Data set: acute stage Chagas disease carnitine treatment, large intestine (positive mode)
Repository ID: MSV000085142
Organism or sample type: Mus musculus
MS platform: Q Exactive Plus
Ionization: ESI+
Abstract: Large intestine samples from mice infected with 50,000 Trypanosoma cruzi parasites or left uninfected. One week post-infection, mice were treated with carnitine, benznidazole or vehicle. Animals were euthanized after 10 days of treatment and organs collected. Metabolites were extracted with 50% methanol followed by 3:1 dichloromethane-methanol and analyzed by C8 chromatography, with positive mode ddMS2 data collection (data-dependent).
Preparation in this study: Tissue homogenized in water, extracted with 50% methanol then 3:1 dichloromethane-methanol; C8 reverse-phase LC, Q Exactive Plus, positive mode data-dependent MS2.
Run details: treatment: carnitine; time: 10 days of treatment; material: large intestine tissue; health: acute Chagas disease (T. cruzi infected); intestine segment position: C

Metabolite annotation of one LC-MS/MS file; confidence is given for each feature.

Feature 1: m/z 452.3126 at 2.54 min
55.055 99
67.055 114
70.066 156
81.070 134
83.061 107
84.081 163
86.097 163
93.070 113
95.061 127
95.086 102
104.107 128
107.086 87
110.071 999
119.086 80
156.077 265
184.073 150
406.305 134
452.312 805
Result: Level 4: C24H41N3O5 | [M+H]+.
Peaks:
  m/z 452.312 C24H42N3O5+ precursor
  m/z 184.073 C9H12O4+•
  m/z 156.077 C6H10N3O2+
  m/z 119.086 C9H11+
  m/z 110.071 C5H8N3+
  m/z 107.086 C8H11+
  m/z 104.107 C5H14NO+
  m/z 95.086 C7H11+
  m/z 95.061 C5H7N2+
  m/z 93.070 C7H9+
  m/z 86.097 C5H12N+
  m/z 84.081 C5H10N+
  m/z 83.061 C4H7N2+
  m/z 81.070 C6H9+
  m/z 70.066 C4H8N+
  m/z 67.055 C5H7+
  m/z 55.055 C4H7+

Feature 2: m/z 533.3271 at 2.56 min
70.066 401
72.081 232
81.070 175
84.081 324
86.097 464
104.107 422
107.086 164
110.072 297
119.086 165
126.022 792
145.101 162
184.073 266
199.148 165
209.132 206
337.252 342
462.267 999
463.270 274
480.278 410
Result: Level 3: C26H45NO7S | [M+NH4]+ | Taurocholic acid or isomer | CC(CCC(O)=NCCS(=O)(=O)O)C1CCC2C3C(O)CC4CC(O)CCC4(C)C3CC(O)C12C.
Peaks:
  m/z 480.278 C26H42NO5S+ (2 H2O + NH3 lost)
  m/z 462.267 C26H40NO4S+ (H9NO3 lost)
  m/z 209.132 C8H21N2O2S+
  m/z 199.148 C15H19+
  m/z 145.101 C11H13+
  m/z 126.022 C2H8NO3S+
  m/z 119.086 C9H11+
  m/z 107.086 C8H11+
  m/z 81.070 C6H9+

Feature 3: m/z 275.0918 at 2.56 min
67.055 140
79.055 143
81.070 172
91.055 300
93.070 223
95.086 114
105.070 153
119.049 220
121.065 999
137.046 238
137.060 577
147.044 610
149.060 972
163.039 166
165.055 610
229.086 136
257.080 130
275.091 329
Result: Likely formula C15H14O5 ([M+H]+, ion C15H15O5+). Confidence 0.77.
Candidates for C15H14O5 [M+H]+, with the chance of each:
  3'-Hydroxy-O-desmethylangolensin, CC(C(=O)c1ccc(O)c(O)c1O)c1ccc(O)cc1, p=13%
  5'-Hydroxy-O-desmethylangolensin, CC(C(=O)c1cc(O)c(O)cc1O)c1ccc(O)cc1, p=8%
  6'-Hydroxy-O-desmethylangolensin, CC(C(=O)c1c(O)cc(O)cc1O)c1ccc(O)cc1, p=5%
  none of these, p=74%
Peaks:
  m/z 275.091 C15H15O5+ precursor
  m/z 229.086 C14H13O3+ (CH2O2 lost)
  m/z 165.055 C9H9O3+ (C6H6O2 lost)
  m/z 163.039 C9H7O3+ (C6H8O2 lost)
  m/z 149.060 C9H9O2+ (C6H6O3 lost)
  m/z 147.044 C9H7O2+ (C6H8O3 lost)
  m/z 137.060 C8H9O2+ (C7H6O3 lost)
  m/z 121.065 C8H9O+ (C7H6O4 lost)
  m/z 119.049 C8H7O+ (C7H8O4 lost)
  m/z 105.070 C8H9+ (C7H6O5 lost)
  m/z 95.086 C7H11+ (C8H4O5 lost)
  m/z 93.070 C7H9+ (C8H6O5 lost)
  m/z 91.055 C7H7+ (C8H8O5 lost)
  m/z 81.070 C6H9+ (C9H6O5 lost)
  m/z 79.055 C6H7+ (C9H8O5 lost)
  m/z 67.055 C5H7+
